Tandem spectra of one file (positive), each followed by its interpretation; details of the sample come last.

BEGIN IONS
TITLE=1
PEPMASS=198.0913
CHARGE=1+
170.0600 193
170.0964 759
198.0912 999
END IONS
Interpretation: The ion is C13H12NO+. Confidence 0.97. Retention time: 4.9 min.
Peak assignments: 170.0600 = C11H8NO+ loss of C2H4 | 170.0964 = C12H12N+ loss of CO | 198.0912 = precursor

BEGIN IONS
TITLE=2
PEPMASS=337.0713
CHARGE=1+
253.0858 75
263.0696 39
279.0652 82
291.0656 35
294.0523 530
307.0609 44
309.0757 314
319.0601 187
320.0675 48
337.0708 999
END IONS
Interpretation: The ion is C19H13O6+. Confidence 1.00. Retention time: 5.3 min.
Peak assignments: 253.0858 = C16H13O3+ loss of C3O3 | 263.0696 = C17H11O3+ loss of C2H2O3 | 279.0652 = C17H11O4+ loss of C2H2O2 | 291.0656 = C18H11O4+ loss of CH2O2 | 294.0523 = C17H10O5+• | 307.0609 = C18H11O5+ loss of CH2O | 309.0757 = C18H13O5+ loss of CO | 319.0601 = C19H11O5+ loss of H2O | 337.0708 = precursor

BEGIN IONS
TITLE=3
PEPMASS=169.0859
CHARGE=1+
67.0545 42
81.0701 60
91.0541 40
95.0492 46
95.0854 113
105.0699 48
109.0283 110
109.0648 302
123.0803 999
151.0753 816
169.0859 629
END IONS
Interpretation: The ion is C9H13O3+. Confidence 1.00. Retention time: 4.9 min.
Peak assignments: 67.0545 = C5H7+ | 81.0701 = C6H9+ loss of C3H4O3 | 91.0541 = C7H7+ loss of C2H6O3 | 95.0492 = C6H7O+ loss of C3H6O2 | 95.0854 = C7H11+ loss of C2H2O3 | 105.0699 = C8H9+ loss of CH2O2 + H2O | 109.0283 = C6H5O2+ loss of C3H8O | 109.0648 = C7H9O+ loss of C2H4O2 | 123.0803 = C8H11O+ loss of CH2O2 | 151.0753 = C9H11O2+ loss of H2O | 169.0859 = precursor
Chance of each structure for C9H12O3 [M+H]+: 3-methyl-2-(3-oxobutyl)-2H-furan-5-one, CC(=O)CCC1OC(=O)C=C1C (17%) | Epoxyoxophorone, CC1(C)CC(=O)C2OC2(C)C1=O (4%) | 2-(3-oxobutyl)cyclopentane-1,3-dione, CC(=O)CCC1C(=O)CCC1=O (3%) | CC(=O)CCC1=C(C)COC1=O (in silico) (3%) | none of these (73%)

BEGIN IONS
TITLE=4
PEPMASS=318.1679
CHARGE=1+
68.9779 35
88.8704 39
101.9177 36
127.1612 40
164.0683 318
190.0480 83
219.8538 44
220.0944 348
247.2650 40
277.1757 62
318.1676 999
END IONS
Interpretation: Likely formula C16H25NO4 ([M+Na]+, ion C16H25NNaO4+). Confidence 0.93. Retention time: 5.2 min.
Peak assignments: 164.0683 = C7H11NNaO2+ | 190.0480 = C8H9NNaO3+ | 220.0944 = C10H15NNaO3+ loss of C6H10O | 318.1676 = precursor

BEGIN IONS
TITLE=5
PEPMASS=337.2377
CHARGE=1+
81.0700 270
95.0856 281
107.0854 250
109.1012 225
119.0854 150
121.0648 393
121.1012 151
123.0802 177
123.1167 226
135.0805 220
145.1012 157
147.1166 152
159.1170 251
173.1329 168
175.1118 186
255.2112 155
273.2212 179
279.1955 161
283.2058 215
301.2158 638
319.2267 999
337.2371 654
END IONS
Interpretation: The ion is C20H33O4+. Confidence 1.00. Retention time: 6.1 min.
Peak assignments: 81.0700 = C6H9+ | 95.0856 = C7H11+ | 107.0854 = C8H11+ | 109.1012 = C8H13+ | 119.0854 = C9H11+ | 121.0648 = C8H9O+ | 121.1012 = C9H13+ | 123.0802 = C8H11O+ | 123.1167 = C9H15+ | 135.0805 = C9H11O+ | 145.1012 = C11H13+ | 147.1166 = C11H15+ | 159.1170 = C12H15+ | 173.1329 = C13H17+ | 175.1118 = C12H15O+ | 255.2112 = C19H27+ loss of CH6O4 | 273.2212 = C19H29O+ loss of CH2O2 + H2O | 279.1955 = C17H27O3+ loss of C3H6O | 283.2058 = C20H27O+ loss of 3 H2O | 301.2158 = C20H29O2+ loss of 2 H2O | 319.2267 = C20H31O3+ loss of H2O | 337.2371 = precursor

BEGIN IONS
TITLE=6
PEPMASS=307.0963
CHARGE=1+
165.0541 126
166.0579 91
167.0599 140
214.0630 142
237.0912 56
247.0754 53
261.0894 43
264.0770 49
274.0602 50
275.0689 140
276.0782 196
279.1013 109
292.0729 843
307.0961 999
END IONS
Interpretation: The ion is C19H15O4+. Confidence 0.98. Retention time: 5.4 min.
Peak assignments: 165.0541 = C9H9O3+ | 214.0630 = C13H10O3+• | 237.0912 = C16H13O2+ loss of C3H2O2 | 247.0754 = C17H11O2+ loss of C2H4O2 | 276.0782 = C18H12O3+• | 279.1013 = C18H15O3+ loss of CO | 292.0729 = C18H12O4+• | 307.0961 = precursor

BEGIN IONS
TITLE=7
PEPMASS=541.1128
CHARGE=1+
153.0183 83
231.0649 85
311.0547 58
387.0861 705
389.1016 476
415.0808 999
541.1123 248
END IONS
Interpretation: C30H20O10, seen as [M+H]+. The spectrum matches Volkensiflavone, O=C1c2c(O)cc(O)cc2OC(c2ccc(O)cc2)C1c1c(O)cc(O)c2c(=O)cc(-c3ccc(O)cc3)oc12 (MSI level 2). Stereochemistry is not determined. Compound class: Phenylpropanoids and polyketides / Flavonoids. Retention time: 6.0 min.
Peak assignments: 153.0183 = C7H5O4+ | 231.0649 = C13H11O4+ | 311.0547 = C17H11O6+ | 387.0861 = C23H15O6+ | 389.1016 = C23H17O6+ | 415.0808 = C24H15O7+ | 541.1123 = precursor

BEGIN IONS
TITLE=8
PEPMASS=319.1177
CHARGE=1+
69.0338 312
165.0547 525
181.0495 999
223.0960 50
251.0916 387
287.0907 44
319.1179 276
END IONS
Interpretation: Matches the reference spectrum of Dechlorogriseofulvin. Formula C17H18O6, ion [M+H]+, structure COC1=CC(=O)CC(C)C12Oc1cc(OC)cc(OC)c1C2=O. Class: Organoheterocyclic compounds / Benzofurans. Retention time: 5.1 min.
Peak assignments: 69.0338 = C4H5O+ | 165.0547 = C9H9O3+ | 181.0495 = C9H9O4+ | 223.0960 = C12H15O4+ loss of C5H4O2 | 251.0916 = C13H15O5+ loss of C4H4O | 287.0907 = C16H15O5+ loss of CH4O | 319.1179 = precursor

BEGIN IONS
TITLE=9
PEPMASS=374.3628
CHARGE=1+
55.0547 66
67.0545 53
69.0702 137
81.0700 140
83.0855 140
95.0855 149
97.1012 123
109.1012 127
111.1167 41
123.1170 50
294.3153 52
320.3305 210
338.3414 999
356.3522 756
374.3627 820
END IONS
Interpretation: The ion is C22H48NO3+. Confidence 1.00. Retention time: 6.6 min.
Peak assignments: 55.0547 = C4H7+ | 67.0545 = C5H7+ | 69.0702 = C5H9+ | 81.0700 = C6H9+ | 83.0855 = C6H11+ | 95.0855 = C7H11+ | 97.1012 = C7H13+ | 109.1012 = C8H13+ | 111.1167 = C8H15+ | 123.1170 = C9H15+ | 294.3153 = C20H40N+ loss of C2H8O3 | 320.3305 = C22H42N+ loss of 3 H2O | 338.3414 = C22H44NO+ loss of 2 H2O | 356.3522 = C22H46NO2+ loss of H2O | 374.3627 = precursor

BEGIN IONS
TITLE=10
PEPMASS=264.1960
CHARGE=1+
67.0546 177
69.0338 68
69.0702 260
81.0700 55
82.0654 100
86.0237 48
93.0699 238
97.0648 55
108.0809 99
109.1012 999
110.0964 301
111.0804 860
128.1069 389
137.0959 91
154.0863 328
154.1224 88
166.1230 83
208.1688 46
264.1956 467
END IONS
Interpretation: The ion is C16H26NO2+. Confidence 0.99. Retention time: 6.6 min.
Peak assignments: 67.0546 = C5H7+ | 69.0338 = C4H5O+ | 69.0702 = C5H9+ | 81.0700 = C6H9+ | 82.0654 = C5H8N+ | 86.0237 = C3H4NO2+ | 93.0699 = C7H9+ | 97.0648 = C6H9O+ | 108.0809 = C7H10N+ | 109.1012 = C8H13+ | 110.0964 = C7H12N+ | 111.0804 = C7H11O+ | 128.1069 = C7H14NO+ | 137.0959 = C9H13O+ | 154.0863 = C8H12NO2+ | 154.1224 = C9H16NO+ | 166.1230 = C10H16NO+ loss of C6H10O | 208.1688 = C13H22NO+ loss of C3H4O | 264.1956 = precursor

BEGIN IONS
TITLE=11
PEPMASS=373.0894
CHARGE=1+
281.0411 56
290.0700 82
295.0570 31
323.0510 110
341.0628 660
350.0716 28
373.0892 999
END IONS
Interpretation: Likely formula C17H18O8 ([M+Na]+, ion C17H18NaO8+). Confidence 0.92. Retention time: 4.9 min.
Peak assignments: 281.0411 = C14H10NaO5+ loss of C3H8O3 | 295.0570 = C15H12NaO5+ loss of C2H6O3 | 341.0628 = C16H14NaO7+ loss of CH4O | 373.0892 = precursor

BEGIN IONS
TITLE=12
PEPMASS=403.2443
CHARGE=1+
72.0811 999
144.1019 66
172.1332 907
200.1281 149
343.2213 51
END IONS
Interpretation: Likely formula C19H34N2O7 ([M+H]+, ion C19H35N2O7+). Class: Peptidomimetics. Confidence 0.95. Retention time: 6.6 min.
Peak assignments: 72.0811 = C4H10N+ | 144.1019 = C7H14NO2+ | 172.1332 = C9H18NO2+ | 200.1281 = C10H18NO3+

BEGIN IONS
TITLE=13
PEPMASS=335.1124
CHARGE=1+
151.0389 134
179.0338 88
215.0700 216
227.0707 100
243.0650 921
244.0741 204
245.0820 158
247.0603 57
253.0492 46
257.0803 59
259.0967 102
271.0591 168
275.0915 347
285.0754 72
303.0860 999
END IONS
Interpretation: Likely formula C17H18O7 ([M+H]+, ion C17H19O7+). Class: Benzopyrans. Confidence 0.78. Retention time: 5.0 min.
Peak assignments: 151.0389 = C8H7O3+ | 179.0338 = C9H7O4+ | 215.0700 = C13H11O3+ | 227.0707 = C14H11O3+ | 243.0650 = C14H11O4+ loss of C3H8O3 | 247.0603 = C13H11O5+ loss of C4H8O2 | 253.0492 = C15H9O4+ loss of C2H10O3 | 257.0803 = C15H13O4+ loss of C2H6O3 | 259.0967 = C15H15O4+ loss of C2H4O3 | 271.0591 = C15H11O5+ loss of C2H8O2 | 275.0915 = C15H15O5+ loss of C2H4O2 | 285.0754 = C16H13O5+ loss of CH6O2 | 303.0860 = C16H15O6+ loss of CH4O
Chance of each structure for C17H18O7 [M+H]+: COC(=O)C12Oc3cc(C)cc(O)c3C(=O)C1=C(OC)CCC2O (25%) | none of these (75%)

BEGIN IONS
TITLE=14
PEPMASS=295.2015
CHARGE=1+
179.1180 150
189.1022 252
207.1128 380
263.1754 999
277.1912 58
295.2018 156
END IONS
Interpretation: Formula C16H26N2O3 ([M+H]+), rings plus double bonds: 5. No structure assigned. Retention time: 6.1 min.
Peak assignments: 179.1180 = C10H15N2O+ | 207.1128 = C11H15N2O2+ loss of C5H12O | 263.1754 = C15H23N2O2+ loss of CH4O | 277.1912 = C16H25N2O2+ loss of H2O | 295.2018 = precursor

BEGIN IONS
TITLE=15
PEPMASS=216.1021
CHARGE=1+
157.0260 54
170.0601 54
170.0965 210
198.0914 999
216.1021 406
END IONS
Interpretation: Likely formula C13H13NO2 ([M+H]+, ion C13H14NO2+). Confidence 0.99. Retention time: 5.1 min.
Peak assignments: 170.0601 = C11H8NO+ loss of C2H6O | 170.0965 = C12H12N+ loss of CH2O2 | 198.0914 = C13H12NO+ loss of H2O | 216.1021 = precursor

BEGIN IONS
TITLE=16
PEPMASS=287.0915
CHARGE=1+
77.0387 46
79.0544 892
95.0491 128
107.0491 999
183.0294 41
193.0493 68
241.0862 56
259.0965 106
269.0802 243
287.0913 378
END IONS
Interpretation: The ion is C16H15O5+. Confidence 0.99. Retention time: 5.1 min.
Peak assignments: 77.0387 = C6H5+ | 79.0544 = C6H7+ | 95.0491 = C6H7O+ | 107.0491 = C7H7O+ | 183.0294 = C8H7O5+ | 193.0493 = C10H9O4+ loss of C6H6O | 241.0862 = C15H13O3+ loss of CH2O2 | 259.0965 = C15H15O4+ loss of CO | 269.0802 = C16H13O4+ loss of H2O | 287.0913 = precursor

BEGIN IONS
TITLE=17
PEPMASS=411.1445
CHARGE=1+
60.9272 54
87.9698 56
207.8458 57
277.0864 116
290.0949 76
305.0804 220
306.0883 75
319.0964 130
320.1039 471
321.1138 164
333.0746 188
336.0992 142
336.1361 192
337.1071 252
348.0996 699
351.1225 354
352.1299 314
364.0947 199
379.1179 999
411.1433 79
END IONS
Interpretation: The ion is C23H23O7+. Confidence 0.98. Retention time: 5.9 min.
Peak assignments: 277.0864 = C18H13O3+ | 305.0804 = C19H13O4+ | 319.0964 = C20H15O4+ loss of C3H8O3 | 320.1039 = C20H16O4+• | 333.0746 = C20H13O5+ loss of C3H10O2 | 336.0992 = C20H16O5+• | 336.1361 = C21H20O4+• | 337.1071 = C20H17O5+ loss of C3H6O2 | 348.0996 = C21H16O5+• | 351.1225 = C21H19O5+ loss of C2H4O2 | 352.1299 = C21H20O5+• | 364.0947 = C21H16O6+• | 379.1179 = C22H19O6+ loss of CH4O | 411.1433 = precursor
Chance of each structure for C23H24O8 [M+H-H2O]+: COC(=O)C1C(CO)=Cc2cc3c(cc2C1c1cc(OC)c(OC)c(OC)c1)OCO3 (22%) | COC(=O)C1=Cc2cc3c(cc2C(c2cc(OC)c(OC)c(OC)c2)C1CO)OCO3 (in silico) (4%) | COc1cc(C2c3cc4c(cc3C(OC)C3COC(=O)C23)OCO4)cc(OC)c1OC (3%) | COc1cc(C2c3cc4c(cc3C(OC)C3C(=O)OCC23)OCO4)cc(OC)c1OC (3%) | none of these (68%)

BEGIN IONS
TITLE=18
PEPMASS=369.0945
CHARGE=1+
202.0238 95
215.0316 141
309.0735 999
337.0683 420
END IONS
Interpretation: Likely formula C18H18O7 ([M+Na]+, ion C18H18NaO7+). Confidence 0.96. Retention time: 5.1 min.
Peak assignments: 215.0316 = C10H8NaO4+ | 309.0735 = C16H14NaO5+ loss of C2H4O2 | 337.0683 = C17H14NaO6+ loss of CH4O
Chance of each structure for C18H18O7 [M+Na]+: COCc1c(O)cc(C)cc1Oc1c(C)c2c(c(O)c1O)C(=O)OC2 (16%) | none of these (84%)

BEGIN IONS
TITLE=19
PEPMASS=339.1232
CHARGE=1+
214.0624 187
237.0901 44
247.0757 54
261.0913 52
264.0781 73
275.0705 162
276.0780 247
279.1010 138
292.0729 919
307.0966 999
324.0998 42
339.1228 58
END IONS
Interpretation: Tentative: Terphenyllin (C20H18O5, [M+H]+), COc1cc(-c2ccc(O)cc2)c(OC)c(O)c1-c1ccc(O)cc1, or a close isomer. (Benzenoids / Benzene and substituted derivatives). Retention time: 5.4 min.
Peak assignments: 214.0624 = C13H10O3+• | 247.0757 = C17H11O2+ loss of C3H8O3 | 261.0913 = C18H13O2+ loss of C2H6O3 | 275.0705 = C18H11O3+ loss of C2H8O2 | 276.0780 = C18H12O3+• | 279.1010 = C18H15O3+ loss of C2H4O2 | 292.0729 = C18H12O4+• | 307.0966 = C19H15O4+ loss of CH4O | 339.1228 = precursor

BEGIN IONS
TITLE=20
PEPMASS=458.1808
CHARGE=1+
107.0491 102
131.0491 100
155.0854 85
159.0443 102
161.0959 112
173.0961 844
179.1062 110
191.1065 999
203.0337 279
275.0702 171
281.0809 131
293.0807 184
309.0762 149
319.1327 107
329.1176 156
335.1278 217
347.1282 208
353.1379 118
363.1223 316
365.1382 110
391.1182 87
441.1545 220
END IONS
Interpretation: Butyrolactone III, C24H24O8, [M+NH4]+, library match (level 2). SMILES COC(=O)C1(Cc2ccc(O)c(CC3OC3(C)C)c2)OC(=O)C(O)=C1c1ccc(O)cc1. Class: Lipids and lipid-like molecules > Fatty Acyls. Retention time: 6.0 min.
Peak assignments: 107.0491 = C7H7O+ hydroxybenzyl | 131.0491 = C9H7O+ | 155.0854 = C12H11+ | 159.0443 = C10H7O2+ | 161.0959 = C11H13O+ | 173.0961 = C12H13O+ | 179.1062 = C11H15O2+ (piece *c1ccc(O)c(CC2OC2(C)C)c1) | 191.1065 = C12H15O2+ (piece *Cc1ccc(O)c(CC2OC2(C)C)c1) | 203.0337 = C11H7O4+ | 281.0809 = C17H13O4+ | 293.0807 = C18H13O4+ | 309.0762 = C18H13O5+ | 319.1327 = C21H19O3+ | 329.1176 = C22H17O3+ | 335.1278 = C21H19O4+ | 347.1282 = C22H19O4+ | 353.1379 = C21H21O5+ | 363.1223 = C22H19O5+ loss of C2H9NO3 | 365.1382 = C22H21O5+ loss of C2H7NO3 | 391.1182 = C23H19O6+ loss of CH9NO2 | 441.1545 = C24H25O8+ loss of NH3

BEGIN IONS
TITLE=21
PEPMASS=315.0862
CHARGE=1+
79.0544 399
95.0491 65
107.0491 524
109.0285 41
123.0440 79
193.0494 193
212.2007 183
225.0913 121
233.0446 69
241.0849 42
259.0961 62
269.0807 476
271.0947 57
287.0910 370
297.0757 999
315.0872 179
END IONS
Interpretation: The ion is C17H15O6+. Confidence 1.00. Retention time: 5.0 min.
Peak assignments: 79.0544 = C6H7+ | 95.0491 = C6H7O+ | 107.0491 = C7H7O+ | 109.0285 = C6H5O2+ | 123.0440 = C7H7O2+ | 193.0494 = C10H9O4+ | 225.0913 = C15H13O2+ loss of C2H2O4 | 233.0446 = C12H9O5+ loss of C5H6O | 241.0849 = C15H13O3+ loss of C2H2O3 | 259.0961 = C15H15O4+ loss of C2O2 | 269.0807 = C16H13O4+ loss of CH2O2 | 287.0910 = C16H15O5+ loss of CO | 297.0757 = C17H13O5+ loss of H2O | 315.0872 = precursor

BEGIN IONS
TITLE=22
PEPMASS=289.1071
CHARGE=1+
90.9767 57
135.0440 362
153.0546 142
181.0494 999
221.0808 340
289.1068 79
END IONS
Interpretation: The ion is C16H17O5+. Confidence 0.99. Retention time: 5.5 min.
Peak assignments: 135.0440 = C8H7O2+ | 153.0546 = C8H9O3+ | 181.0494 = C9H9O4+ | 221.0808 = C12H13O4+ loss of C4H4O | 289.1068 = precursor
Chance of each structure for C16H16O5 [M+H]+: COc1cc2c(cc1OC)C(=O)CC(C)(c1ccco1)O2 (in silico) (14%) | none of these (86%)

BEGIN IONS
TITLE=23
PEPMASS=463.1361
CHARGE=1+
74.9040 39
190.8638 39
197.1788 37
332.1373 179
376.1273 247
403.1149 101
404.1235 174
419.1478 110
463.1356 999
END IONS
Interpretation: Likely formula C24H24O8 ([M+Na]+, ion C24H24NaO8+). Confidence 0.97. Retention time: 6.0 min.
Peak assignments: 332.1373 = C20H21NaO3+• | 376.1273 = C21H21NaO5+• | 403.1149 = C22H20NaO6+ loss of C2H4O2 | 404.1235 = C22H21NaO6+• | 419.1478 = C23H24NaO6+ loss of CO2 | 463.1356 = precursor
Chance of each structure for C24H24O8 [M+Na]+: Butyrolactone III, COC(=O)C1(Cc2ccc(O)c(CC3OC3(C)C)c2)OC(=O)C(O)=C1c1ccc(O)cc1 (7%) | Butyrolactone V, COC(=O)C1(Cc2ccc3c(c2)CC(O)C(C)(C)O3)OC(=O)C(O)=C1c1ccc(O)cc1 (6%) | COC(=O)C1(Cc2ccc3c(c2)OC(C(C)(C)O)C3)OC(=O)C(O)=C1c1ccc(O)cc1 (4%) | none of these (83%)

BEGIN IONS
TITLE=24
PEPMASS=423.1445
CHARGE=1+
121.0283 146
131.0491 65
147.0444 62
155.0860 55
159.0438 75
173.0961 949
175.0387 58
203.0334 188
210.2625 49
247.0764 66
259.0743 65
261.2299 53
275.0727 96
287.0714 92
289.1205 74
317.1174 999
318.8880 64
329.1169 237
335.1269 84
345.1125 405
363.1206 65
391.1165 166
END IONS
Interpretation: C24H24O8, seen as [M+H-H2O]+. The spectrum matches Butyrolactone III, O1C(Cc2cc(CC3(C(=O)OC)OC(=O)C(O)=C3c3ccc(O)cc3)ccc2O)C1(C)C (MSI level 2). No standard was run, so an isomer is possible. Retention time: 5.9 min.
Peak assignments: 121.0283 = C7H5O2+ | 159.0438 = C10H7O2+ | 173.0961 = C12H13O+ | 203.0334 = C11H7O4+ | 317.1174 = C21H17O3+ | 329.1169 = C22H17O3+ loss of C2H6O4 | 335.1269 = C21H19O4+ loss of C3H4O3 | 345.1125 = C22H17O4+ loss of C2H6O3 | 391.1165 = C23H19O6+ loss of CH4O

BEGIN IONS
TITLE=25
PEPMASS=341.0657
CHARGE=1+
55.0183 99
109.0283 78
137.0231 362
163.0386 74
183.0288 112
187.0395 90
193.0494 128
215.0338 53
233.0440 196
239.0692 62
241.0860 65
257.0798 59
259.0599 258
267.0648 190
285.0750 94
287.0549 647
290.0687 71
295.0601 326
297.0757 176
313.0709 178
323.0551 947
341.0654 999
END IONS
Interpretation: The ion is C18H13O7+. Confidence 1.00. Retention time: 5.0 min.
Peak assignments: 55.0183 = C3H3O+ | 109.0283 = C6H5O2+ | 137.0231 = C7H5O3+ | 163.0386 = C9H7O3+ | 183.0288 = C8H7O5+ | 187.0395 = C11H7O3+ | 193.0494 = C10H9O4+ | 215.0338 = C12H7O4+ | 233.0440 = C12H9O5+ | 241.0860 = C15H13O3+ loss of C3O4 | 257.0798 = C15H13O4+ loss of C3O3 | 259.0599 = C14H11O5+ loss of C4H2O2 | 267.0648 = C16H11O4+ loss of C2H2O3 | 285.0750 = C16H13O5+ loss of C2O2 | 287.0549 = C15H11O6+ loss of C3H2O | 295.0601 = C17H11O5+ loss of CH2O2 | 297.0757 = C17H13O5+ loss of CO2 | 313.0709 = C17H13O6+ loss of CO | 323.0551 = C18H11O6+ loss of H2O | 341.0654 = precursor

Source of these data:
Acquired on: Q Exactive
Preparation in this study: Natural product library plates analysed by LC-MS/MS, Q Exactive, positive ionisation mode.
Sample: method: Q Exactive, positive mode; material: natural product library plate
Dataset: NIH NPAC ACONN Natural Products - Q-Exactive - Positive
